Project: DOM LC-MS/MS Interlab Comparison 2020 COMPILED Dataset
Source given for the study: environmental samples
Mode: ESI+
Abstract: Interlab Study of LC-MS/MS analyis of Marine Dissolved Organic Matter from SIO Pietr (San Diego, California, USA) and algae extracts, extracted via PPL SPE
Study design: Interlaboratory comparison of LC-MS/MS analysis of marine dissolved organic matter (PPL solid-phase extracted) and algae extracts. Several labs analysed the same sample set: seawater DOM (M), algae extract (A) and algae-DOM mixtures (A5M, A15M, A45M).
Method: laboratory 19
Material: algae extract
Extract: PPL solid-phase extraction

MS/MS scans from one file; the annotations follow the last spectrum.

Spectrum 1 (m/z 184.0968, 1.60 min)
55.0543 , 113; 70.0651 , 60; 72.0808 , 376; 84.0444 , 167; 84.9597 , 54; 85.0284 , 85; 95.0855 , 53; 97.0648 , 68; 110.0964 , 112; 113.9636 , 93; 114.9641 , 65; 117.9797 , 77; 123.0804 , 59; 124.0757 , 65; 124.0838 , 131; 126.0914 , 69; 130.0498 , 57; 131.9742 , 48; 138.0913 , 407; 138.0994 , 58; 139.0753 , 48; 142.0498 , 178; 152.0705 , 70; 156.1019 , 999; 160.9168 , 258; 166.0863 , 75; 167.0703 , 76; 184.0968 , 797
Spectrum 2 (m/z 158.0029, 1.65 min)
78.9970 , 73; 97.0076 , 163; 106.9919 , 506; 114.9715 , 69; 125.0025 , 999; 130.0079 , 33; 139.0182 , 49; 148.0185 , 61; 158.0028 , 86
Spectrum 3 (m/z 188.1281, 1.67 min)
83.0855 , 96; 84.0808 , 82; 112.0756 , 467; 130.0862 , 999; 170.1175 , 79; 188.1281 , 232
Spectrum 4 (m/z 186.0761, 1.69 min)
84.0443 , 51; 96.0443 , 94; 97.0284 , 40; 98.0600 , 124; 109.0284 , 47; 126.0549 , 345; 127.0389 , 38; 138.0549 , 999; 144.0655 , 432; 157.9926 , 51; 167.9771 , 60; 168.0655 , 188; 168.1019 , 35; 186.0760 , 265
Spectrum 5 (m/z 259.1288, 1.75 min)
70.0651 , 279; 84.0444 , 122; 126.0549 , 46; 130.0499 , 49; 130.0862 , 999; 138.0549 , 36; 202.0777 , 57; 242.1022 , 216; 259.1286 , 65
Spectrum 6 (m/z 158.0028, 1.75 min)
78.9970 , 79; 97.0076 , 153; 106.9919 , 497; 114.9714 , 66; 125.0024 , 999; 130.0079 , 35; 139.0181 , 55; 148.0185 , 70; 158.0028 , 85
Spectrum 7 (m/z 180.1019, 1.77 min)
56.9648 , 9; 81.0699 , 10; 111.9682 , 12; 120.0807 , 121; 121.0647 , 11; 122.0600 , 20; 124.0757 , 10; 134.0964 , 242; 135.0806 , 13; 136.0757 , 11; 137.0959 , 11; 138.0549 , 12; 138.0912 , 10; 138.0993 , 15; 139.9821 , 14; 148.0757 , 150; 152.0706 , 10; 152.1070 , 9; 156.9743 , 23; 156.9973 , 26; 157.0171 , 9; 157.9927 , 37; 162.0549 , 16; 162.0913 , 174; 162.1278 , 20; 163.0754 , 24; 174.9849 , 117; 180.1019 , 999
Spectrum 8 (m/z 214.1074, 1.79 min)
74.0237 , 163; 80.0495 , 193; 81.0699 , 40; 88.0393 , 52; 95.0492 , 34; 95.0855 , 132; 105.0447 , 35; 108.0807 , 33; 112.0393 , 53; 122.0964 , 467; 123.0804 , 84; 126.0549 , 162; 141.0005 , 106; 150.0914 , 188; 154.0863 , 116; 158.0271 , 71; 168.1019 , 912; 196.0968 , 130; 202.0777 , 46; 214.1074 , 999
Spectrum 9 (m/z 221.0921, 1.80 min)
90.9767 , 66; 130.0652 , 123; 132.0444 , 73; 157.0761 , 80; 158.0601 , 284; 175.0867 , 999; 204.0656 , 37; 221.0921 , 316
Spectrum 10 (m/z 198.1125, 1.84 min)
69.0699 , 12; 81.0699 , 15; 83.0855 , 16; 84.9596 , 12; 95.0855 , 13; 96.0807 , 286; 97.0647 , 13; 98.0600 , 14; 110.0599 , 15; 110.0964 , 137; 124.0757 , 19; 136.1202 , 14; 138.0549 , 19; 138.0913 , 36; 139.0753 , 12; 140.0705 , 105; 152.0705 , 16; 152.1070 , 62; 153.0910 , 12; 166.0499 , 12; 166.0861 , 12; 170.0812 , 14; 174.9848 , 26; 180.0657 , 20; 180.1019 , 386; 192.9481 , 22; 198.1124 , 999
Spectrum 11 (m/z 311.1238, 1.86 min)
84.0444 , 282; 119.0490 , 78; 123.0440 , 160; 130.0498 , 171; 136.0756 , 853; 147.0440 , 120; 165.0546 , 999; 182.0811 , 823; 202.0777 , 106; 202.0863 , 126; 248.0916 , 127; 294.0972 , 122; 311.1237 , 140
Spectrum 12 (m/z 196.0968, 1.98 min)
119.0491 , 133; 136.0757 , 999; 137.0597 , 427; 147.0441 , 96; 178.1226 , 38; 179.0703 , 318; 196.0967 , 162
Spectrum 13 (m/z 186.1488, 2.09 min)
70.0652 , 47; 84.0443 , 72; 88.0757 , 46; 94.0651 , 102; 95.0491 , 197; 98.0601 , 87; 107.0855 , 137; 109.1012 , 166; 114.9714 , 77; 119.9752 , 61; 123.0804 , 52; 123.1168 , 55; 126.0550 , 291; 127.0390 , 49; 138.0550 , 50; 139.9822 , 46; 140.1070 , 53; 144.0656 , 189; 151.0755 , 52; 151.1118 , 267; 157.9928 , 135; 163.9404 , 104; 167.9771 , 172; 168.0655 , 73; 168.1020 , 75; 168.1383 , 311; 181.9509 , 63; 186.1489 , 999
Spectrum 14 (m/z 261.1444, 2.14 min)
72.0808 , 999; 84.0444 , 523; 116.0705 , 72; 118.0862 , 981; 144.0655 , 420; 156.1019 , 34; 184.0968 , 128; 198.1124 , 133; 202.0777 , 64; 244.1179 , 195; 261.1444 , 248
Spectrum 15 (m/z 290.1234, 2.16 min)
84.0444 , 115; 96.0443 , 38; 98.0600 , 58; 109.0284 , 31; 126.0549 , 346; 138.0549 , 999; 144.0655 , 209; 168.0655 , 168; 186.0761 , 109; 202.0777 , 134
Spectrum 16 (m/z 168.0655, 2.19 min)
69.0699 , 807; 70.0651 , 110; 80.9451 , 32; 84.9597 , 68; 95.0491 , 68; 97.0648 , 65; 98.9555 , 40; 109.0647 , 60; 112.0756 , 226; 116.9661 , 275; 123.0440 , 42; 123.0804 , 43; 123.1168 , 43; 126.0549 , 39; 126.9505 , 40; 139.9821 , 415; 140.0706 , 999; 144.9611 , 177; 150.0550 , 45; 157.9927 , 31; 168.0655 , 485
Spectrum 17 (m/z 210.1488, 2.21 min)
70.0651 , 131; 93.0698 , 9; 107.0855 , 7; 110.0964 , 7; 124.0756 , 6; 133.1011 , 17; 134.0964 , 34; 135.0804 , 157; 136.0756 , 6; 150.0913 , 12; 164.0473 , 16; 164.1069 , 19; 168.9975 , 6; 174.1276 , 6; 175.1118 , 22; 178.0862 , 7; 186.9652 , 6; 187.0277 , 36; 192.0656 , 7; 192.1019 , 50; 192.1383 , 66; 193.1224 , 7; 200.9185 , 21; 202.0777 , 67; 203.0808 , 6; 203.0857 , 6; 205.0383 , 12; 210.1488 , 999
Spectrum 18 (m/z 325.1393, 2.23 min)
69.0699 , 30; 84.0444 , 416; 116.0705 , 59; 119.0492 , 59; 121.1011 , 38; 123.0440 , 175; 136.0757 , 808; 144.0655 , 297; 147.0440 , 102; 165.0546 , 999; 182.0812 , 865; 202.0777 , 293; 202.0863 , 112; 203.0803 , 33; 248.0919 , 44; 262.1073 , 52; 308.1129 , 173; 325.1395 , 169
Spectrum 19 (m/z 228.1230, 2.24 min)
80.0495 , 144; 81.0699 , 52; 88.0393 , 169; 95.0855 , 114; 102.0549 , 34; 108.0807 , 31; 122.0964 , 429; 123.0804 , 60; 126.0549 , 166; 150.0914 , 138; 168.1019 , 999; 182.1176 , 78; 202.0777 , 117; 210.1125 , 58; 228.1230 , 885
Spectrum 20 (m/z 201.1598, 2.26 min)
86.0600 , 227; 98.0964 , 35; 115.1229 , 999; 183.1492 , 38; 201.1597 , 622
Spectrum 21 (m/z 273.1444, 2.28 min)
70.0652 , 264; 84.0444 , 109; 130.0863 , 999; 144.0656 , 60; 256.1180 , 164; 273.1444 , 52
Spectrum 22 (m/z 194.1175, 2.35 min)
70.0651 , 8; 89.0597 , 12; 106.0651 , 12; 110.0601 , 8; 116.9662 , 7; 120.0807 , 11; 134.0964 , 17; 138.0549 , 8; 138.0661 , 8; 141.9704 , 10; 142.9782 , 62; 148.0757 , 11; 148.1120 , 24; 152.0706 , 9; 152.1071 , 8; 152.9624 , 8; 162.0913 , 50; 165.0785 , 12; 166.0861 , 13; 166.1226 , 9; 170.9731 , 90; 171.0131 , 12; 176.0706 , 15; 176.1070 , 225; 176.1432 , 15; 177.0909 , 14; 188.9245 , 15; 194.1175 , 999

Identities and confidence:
1 (184.0968): Ion formula C9H14NO3+; adduct and structure open. Possibly formed in the source.
Peaks:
- 55.0543: C4H7+ loss of C5H7NO3
- 70.0651: C4H8N+ loss of C5H6O3
- 72.0808: C4H10N+ loss of C5H4O3
- 84.0444: C4H6NO+ loss of C5H8O2
- 85.0284: C4H5O2+ loss of C5H9NO
- 95.0855: C7H11+ loss of C2H3NO3
- 97.0648: C6H9O+ loss of C3H5NO2
- 110.0964: C7H12N+ loss of C2H2O3
- 124.0757: C7H10NO+ loss of C2H4O2
- 126.0914: C7H12NO+ loss of C2H2O2
- 130.0498: C5H8NO3+ loss of C4H6
- 138.0913: C8H12NO+ loss of CH2O2
- 139.0753: C8H11O2+ loss of CH3NO
- 142.0498: C6H8NO3+ loss of C3H6
- 152.0705: C8H10NO2+ loss of CH4O
- 156.1019: C8H14NO2+ loss of CO
- 166.0863: C9H12NO2+ loss of H2O
- 167.0703: C9H11O3+ loss of NH3
- 184.0968: C9H14NO3+ (precursor)
2 (158.0029): No annotation.
3 (188.1281): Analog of 1-Acetylpiperidine-4-carboxylic acid (CC(=O)N1CCC(C(=O)O)CC1); mass difference +16.0313, +CH4. Likely C9H17NO3, observed as [M+H]+. The link is tentative.
Peaks:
- 83.0855: C6H11+ loss of C3H7NO3
- 84.0808: C5H10N+ loss of C4H8O3
- 112.0756: C6H10NO+ loss of C3H8O2
- 130.0862: C6H12NO2+ loss of C3H6O
- 170.1175: C9H16NO2+ loss of H2O
- 188.1281: C9H18NO3+ (precursor)
4 (186.0761): Ion formula C8H12NO4+; adduct and structure open.
Peaks:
- 84.0443: C4H6NO+ loss of C4H6O3
- 96.0443: C5H6NO+ loss of C3H6O3
- 98.0600: C5H8NO+ loss of C3H4O3
- 109.0284: C6H5O2+ loss of C2H7NO2
- 126.0549: C6H8NO2+ loss of C2H4O2
- 138.0549: C7H8NO2+ loss of CH4O2
- 144.0655: C6H10NO3+ loss of C2H2O
- 168.0655: C8H10NO3+ loss of H2O
- 186.0760: C8H12NO4+ (precursor)
5 (259.1288): C11H19N2O5+; most likely C11H18N2O5 as [M+H]+. No structure assigned. Likely class: Carboxylic acids and derivatives.
Possible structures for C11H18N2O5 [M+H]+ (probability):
- 14% COC(=O)C1CCCN1C(=O)CCC(N)C(=O)O (in silico)
- 86% none of these
Peaks:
- 70.0651: C4H8N+ loss of C7H11NO5
- 84.0444: C4H6NO+ loss of C7H13NO4
- 126.0549: C6H8NO2+ loss of C5H11NO3
- 130.0499: C5H8NO3+ loss of C6H11NO2
- 130.0862: C6H12NO2+ loss of C5H7NO3
- 242.1022: C11H16NO5+ loss of NH3
- 259.1286: C11H19N2O5+ (precursor)
6 (158.0028): No annotation.
7 (180.1019): C10H14NO2+; most likely C10H13NO2 as [M+H]+. No structure assigned.
Peaks:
- 120.0807: C8H10N+ loss of C2H4O2
- 121.0647: C8H9O+ loss of C2H5NO
- 122.0600: C7H8NO+ loss of C3H6O
- 124.0757: C7H10NO+ loss of C3H4O
- 134.0964: C9H12N+ loss of CH2O2
- 135.0806: C9H11O+ loss of CH3NO
- 136.0757: C8H10NO+ loss of C2H4O
- 138.0549: C7H8NO2+ loss of C3H6
- 138.0912: C8H12NO+ loss of C2H2O
- 148.0757: C9H10NO+ loss of CH4O
- 162.0913: C10H12NO+ loss of H2O
- 163.0754: C10H11O2+ loss of NH3
- 180.1019: C10H14NO2+ (precursor)
8 (214.1074): C10H15NO4, seen as [M+H]+. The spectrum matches kainic acid, C=C(C)C1CNC(C(=O)O)C1CC(=O)O (MSI level 2).
Peaks:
- 74.0237: C2H4NO2+ loss of C8H12O2
- 80.0495: C5H6N+ loss of C5H10O4
- 81.0699: C6H9+ loss of C4H7NO4
- 88.0393: C3H6NO2+ loss of C7H10O2
- 95.0855: C7H11+ loss of C3H5NO4
- 108.0807: C7H10N+ loss of C3H6O4
- 112.0393: C5H6NO2+ loss of C5H10O2
- 122.0964: C8H12N+ loss of C2H4O4
- 126.0549: C6H8NO2+ loss of C4H8O2
- 150.0914: C9H12NO+ loss of CH2O2 + H2O
- 154.0863: C8H12NO2+ (piece *C1C(C(=C)C)CNC1C(=O)O)
- 168.1019: C9H14NO2+ loss of CH2O2
- 196.0968: C10H14NO3+ loss of H2O
- 214.1074: C10H16NO4+ (precursor)
9 (221.0921): C11H13N2O3+; most likely C11H12N2O3 as [M+H]+. No structure assigned. Likely class: Indoles and derivatives.
Possible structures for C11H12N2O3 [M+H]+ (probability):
- 52% Oxindolylalanine, NC(CC1C(=O)Nc2ccccc21)C(=O)O
- 4% O=C(O)C1CC2c3ccccc3NOC2N1
- 4% 2-(3-amino-2-oxo-3,4-dihydro-1H-quinolin-4-yl)acetic acid, NC1C(=O)Nc2ccccc2C1CC(=O)O
- 3% O=C(O)C1CC2(O)c3ccccc3NC2N1
- 37% none of these
Peaks:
- 130.0652: C9H8N+ loss of C2H5NO3
- 132.0444: C8H6NO+ loss of C3H7NO2
- 157.0761: C10H9N2+ loss of CH2O2 + H2O
- 158.0601: C10H8NO+ loss of CH5NO2
- 175.0867: C10H11N2O+ loss of CH2O2
- 221.0921: C11H13N2O3+ (precursor)
10 (198.1125): C10H16NO3+; most likely C10H15NO3 as [M+H]+. No structure assigned.
Peaks:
- 83.0855: C6H11+ loss of C4H5NO3
- 96.0807: C6H10N+ loss of C4H6O3
- 110.0964: C7H12N+ loss of C3H4O3
- 124.0757: C7H10NO+ loss of C3H6O2
- 138.0549: C7H8NO2+ loss of C3H8O
- 138.0913: C8H12NO+ loss of C2H4O2
- 140.0705: C7H10NO2+ loss of C3H6O
- 152.0705: C8H10NO2+ loss of C2H6O
- 152.1070: C9H14NO+ loss of CH2O2
- 180.1019: C10H14NO2+ loss of H2O
- 198.1124: C10H16NO3+ (precursor)
11 (311.1238): C14H18N2O6, seen as [M+H]+. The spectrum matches Glutamyltyrosine, NC(CCC(=O)NC(Cc1ccc(O)cc1)C(=O)O)C(=O)O (MSI level 2).
Peaks:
- 84.0444: C4H6NO+
- 119.0490: C8H7O+ loss of C6H12N2O5
- 123.0440: C7H7O2+ loss of C7H12N2O4
- 130.0498: C5H8NO3+ (piece *C(=O)CCC(N)C(=O)O)
- 136.0756: C8H10NO+ tyrosine immonium
- 147.0440: C9H7O2+ loss of C5H12N2O4
- 165.0546: C9H9O3+ (piece *C(Cc1ccc(O)cc1)C(=O)O)
- 182.0811: C9H12NO3+ (piece *NC(Cc1ccc(O)cc1)C(=O)O)
- 248.0916: C13H14NO4+ loss of CH5NO2
- 294.0972: C14H16NO6+ loss of NH3
- 311.1237: C14H19N2O6+ (precursor)
12 (196.0968): Putatively Tyrosine methyl ester (C10H13NO3, [M+H]+): COC(=O)C(N)Cc1ccc(O)cc1. Belongs to Organic acids and derivatives > Carboxylic acids and derivatives.
Peaks:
- 119.0491: C8H7O+ loss of C2H7NO2
- 136.0757: C8H10NO+ tyrosine immonium
- 137.0597: C8H9O2+ loss of C2H5NO
- 147.0441: C9H7O2+ loss of CH7NO
- 179.0703: C10H11O3+ loss of NH3
- 196.0967: C10H14NO3+ (precursor)
13 (186.1488): Ion formula C10H20NO2+; adduct and structure open.
Peaks:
- 70.0652: C4H8N+ loss of C6H12O2
- 84.0443: C4H6NO+ loss of C6H14O
- 88.0757: C4H10NO+ loss of C6H10O
- 94.0651: C6H8N+ loss of C4H12O2
- 95.0491: C6H7O+ loss of C4H13NO
- 98.0601: C5H8NO+ loss of C5H12O
- 107.0855: C8H11+ loss of C2H9NO2
- 109.1012: C8H13+ loss of C2H7NO2
- 140.1070: C8H14NO+ loss of C2H6O
- 151.1118: C10H15O+ loss of H2O + NH3
- 168.1383: C10H18NO+ loss of H2O
- 186.1489: C10H20NO2+ (precursor)
14 (261.1444): C11H21N2O5+; most likely C11H20N2O5 as [M+H]+. No structure assigned. Likely class: Carboxylic acids and derivatives.
Possible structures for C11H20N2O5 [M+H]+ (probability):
- 12% COC(=O)C(N)CCC(=O)NC(C(=O)O)C(C)C (in silico)
- 88% none of these
Peaks:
- 72.0808: C4H10N+ loss of C7H11NO5
- 84.0444: C4H6NO+ loss of C7H15NO4
- 116.0705: C5H10NO2+ loss of C6H11NO3
- 118.0862: C5H12NO2+ loss of C6H9NO3
- 144.0655: C6H10NO3+ loss of C5H11NO2
- 184.0968: C9H14NO3+ loss of C2H7NO2
- 198.1124: C10H16NO3+ loss of CH5NO2
- 244.1179: C11H18NO5+ loss of NH3
- 261.1444: C11H21N2O5+ (precursor)
15 (290.1234): Ion formula C12H20NO7+; adduct and structure open.
Possible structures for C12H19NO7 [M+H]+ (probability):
- 13% C=C(C)C(=O)OC1OC(CO)C(O)C(O)C1NC(C)=O
- 4% CC(=O)N(C(=O)C1CC1)C1C(O)OC(CO)C(O)C1O (in silico)
- 3% C=C(C)C(=O)OCC1OC(O)C(NC(C)=O)C(O)C1O
- 80% none of these
Peaks:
- 84.0444: C4H6NO+
- 98.0600: C5H8NO+ loss of C7H12O6
- 126.0549: C6H8NO2+ loss of C6H12O5
- 138.0549: C7H8NO2+ loss of C5H12O5
- 144.0655: C6H10NO3+ loss of C6H10O4
- 168.0655: C8H10NO3+ loss of C4H10O4
- 186.0761: C8H12NO4+ loss of C4H8O3
16 (168.0655): Ion formula C8H10NO3+; adduct and structure open.
Peaks:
- 69.0699: C5H9+ loss of C3HNO3
- 70.0651: C4H8N+ loss of C4H2O3
- 95.0491: C6H7O+ loss of C2H3NO2
- 97.0648: C6H9O+ loss of C2HNO2
- 109.0647: C7H9O+ loss of CHNO2
- 112.0756: C6H10NO+ loss of C2O2
- 123.0440: C7H7O2+ loss of CH3NO
- 140.0706: C7H10NO2+ loss of CO
- 150.0550: C8H8NO2+ loss of H2O
- 168.0655: C8H10NO3+ (precursor)
17 (210.1488): Ion formula C12H20NO2+; adduct and structure open.
Peaks:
- 70.0651: C4H8N+ loss of C8H12O2
- 93.0698: C7H9+ loss of C5H11NO2
- 107.0855: C8H11+ loss of C4H9NO2
- 110.0964: C7H12N+ loss of C5H8O2
- 133.1011: C10H13+ loss of C2H7NO2
- 134.0964: C9H12N+ loss of C3H8O2
- 135.0804: C9H11O+ loss of C3H9NO
- 136.0756: C8H10NO+ loss of C4H10O
- 150.0913: C9H12NO+ loss of C3H8O
- 164.1069: C10H14NO+ loss of C2H6O
- 175.1118: C12H15O+ loss of H2O + NH3
- 192.1383: C12H18NO+ loss of H2O
- 193.1224: C12H17O2+ loss of NH3
- 210.1488: C12H20NO2+ (precursor)
18 (325.1393): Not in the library, but it fragments like Glutamyltyrosine (NC(CCC(=O)NC(Cc1ccc(O)cc1)C(=O)O)C(=O)O) offset by +14.0157 = +CH2. Formula C15H20N2O6, [M+H]+. Suggests one more CH2 (methylated form or homolog). The scaffold is a hypothesis.
Peaks:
- 84.0444: C4H6NO+
- 119.0492: C8H7O+
- 123.0440: C7H7O2+
- 136.0757: C8H10NO+ loss of C7H11NO5
- 144.0655: C6H10NO3+ loss of C9H11NO3
- 147.0440: C9H7O2+ loss of C6H14N2O4
- 165.0546: C9H9O3+ loss of C6H12N2O3
- 182.0812: C9H12NO3+ loss of C6H9NO3
- 248.0919: C13H14NO4+ loss of C2H7NO2
- 262.1073: C14H16NO4+ loss of CH5NO2
- 308.1129: C15H18NO6+ loss of NH3
- 325.1395: C15H21N2O6+ (precursor)
19 (228.1230): C11H18NO4+; most likely C11H17NO4 as [M+H]+. No structure assigned. Likely class: Carboxylic acids and derivatives.
Peaks:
- 80.0495: C5H6N+ loss of C6H12O4
- 81.0699: C6H9+ loss of C5H9NO4
- 88.0393: C3H6NO2+ loss of C8H12O2
- 95.0855: C7H11+ loss of C4H7NO4
- 122.0964: C8H12N+ loss of C3H6O4
- 126.0549: C6H8NO2+ loss of C5H10O2
- 150.0914: C9H12NO+ loss of C2H6O3
- 168.1019: C9H14NO2+ loss of C2H4O2
- 182.1176: C10H16NO2+ loss of CH2O2
- 210.1125: C11H16NO3+ loss of H2O
- 228.1230: C11H18NO4+ (precursor)
20 (201.1598): Ion formula C10H21N2O2+; adduct and structure open.
Peaks:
- 86.0600: C4H8NO+ loss of C6H13NO
- 115.1229: C6H15N2+ loss of C4H6O2
- 201.1597: C10H21N2O2+ (precursor)
21 (273.1444): C12H21N2O5+; most likely C12H20N2O5 as [M+H]+. No structure assigned. Likely class: Carboxylic acids and derivatives.
Possible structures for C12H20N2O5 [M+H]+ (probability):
- 17% COC(=O)C(N)CCC(=O)N1CCCC1C(=O)OC (in silico)
- 83% none of these
Peaks:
- 70.0652: C4H8N+
- 84.0444: C4H6NO+ loss of C8H15NO4
- 130.0863: C6H12NO2+ loss of C6H9NO3
- 144.0656: C6H10NO3+ loss of C6H11NO2
- 256.1180: C12H18NO5+ loss of NH3
- 273.1444: C12H21N2O5+ (precursor)
22 (194.1175): Ion formula C11H16NO2+; adduct and structure open.
Peaks:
- 106.0651: C7H8N+ loss of C4H8O2
- 120.0807: C8H10N+ loss of C3H6O2
- 134.0964: C9H12N+ loss of C2H4O2
- 148.0757: C9H10NO+ loss of C2H6O
- 148.1120: C10H14N+ loss of CH2O2
- 152.0706: C8H10NO2+ loss of C3H6
- 162.0913: C10H12NO+ loss of CH4O
- 166.0861: C9H12NO2+ loss of C2H4
- 176.1070: C11H14NO+ loss of H2O
- 177.0909: C11H13O2+ loss of NH3
- 194.1175: C11H16NO2+ (precursor)
